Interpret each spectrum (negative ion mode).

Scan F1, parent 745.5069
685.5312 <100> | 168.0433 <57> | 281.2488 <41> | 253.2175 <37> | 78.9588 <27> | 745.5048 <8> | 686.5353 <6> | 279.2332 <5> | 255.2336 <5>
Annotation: Lipid: PG 16:1_18:1 (C40H75O10P, [M-H]-).
Peak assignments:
745.5048 precursor
281.2488 C18H33O2-
279.2332 C18H31O2-
255.2336 C16H31O2-
253.2175 C16H29O2-
168.0433 C8H8O4-•
78.9588 O3P-

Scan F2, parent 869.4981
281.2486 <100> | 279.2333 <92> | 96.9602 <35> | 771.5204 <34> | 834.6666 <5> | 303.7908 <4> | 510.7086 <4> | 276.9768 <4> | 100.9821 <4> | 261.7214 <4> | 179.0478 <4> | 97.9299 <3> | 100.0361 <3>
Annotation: Lipid PI 34:2 (C43H79O13P, [M+Cl]-); chains and positions are not fixed. This ion alone may not settle the call. Estimated probability 0.91.
Peak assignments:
771.5204 C43H76ClO9- (H3PO4 lost)
281.2486 C18H33O2-
279.2333 C18H31O2-

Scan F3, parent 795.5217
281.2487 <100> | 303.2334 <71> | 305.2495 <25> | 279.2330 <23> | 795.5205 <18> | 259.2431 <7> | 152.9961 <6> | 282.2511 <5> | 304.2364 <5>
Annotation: Fragments are those of a phosphatidylglycerol (or its isomer BMP). Mass fits PG 18:1_20:4, C44H77O10P, as [M-H]-.
Peak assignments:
795.5205 precursor
305.2495 C20H33O2-
303.2334 C20H31O2-
281.2487 C18H33O2-
279.2330 C18H31O2-
259.2431 C19H31-
152.9961 C3H6O5P-

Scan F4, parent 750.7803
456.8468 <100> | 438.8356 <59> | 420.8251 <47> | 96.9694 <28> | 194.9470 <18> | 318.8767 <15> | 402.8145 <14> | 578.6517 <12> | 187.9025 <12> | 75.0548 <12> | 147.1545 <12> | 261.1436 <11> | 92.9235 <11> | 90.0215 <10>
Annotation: Not annotated.

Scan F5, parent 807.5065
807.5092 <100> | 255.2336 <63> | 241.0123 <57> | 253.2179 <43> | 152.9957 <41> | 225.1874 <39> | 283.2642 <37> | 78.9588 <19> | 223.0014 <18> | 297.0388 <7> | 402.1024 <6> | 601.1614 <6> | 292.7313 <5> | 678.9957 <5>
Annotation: PI 32:1, C41H77O13P, [M-H]-; phosphatidylinositol by its class-specific fragments. Only the total of carbons and double bonds is known.
Peak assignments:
807.5092 precursor
297.0388 C9H14O9P-
283.2642 C18H35O2-
255.2336 C16H31O2-
253.2179 C16H29O2-
241.0123 C6H10O8P-
223.0014 C6H8O7P-
152.9957 C3H6O5P-
78.9588 O3P-

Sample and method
Organism or sample type: Homo sapiens
Acquired on: Thermo Q Exactive Orbitrap
Extract: butanol-methanol (1:1)
Strain: LNCaP AI
Method: negative polarity, reversed-phase C18
Material: LNCaP AI cells
Run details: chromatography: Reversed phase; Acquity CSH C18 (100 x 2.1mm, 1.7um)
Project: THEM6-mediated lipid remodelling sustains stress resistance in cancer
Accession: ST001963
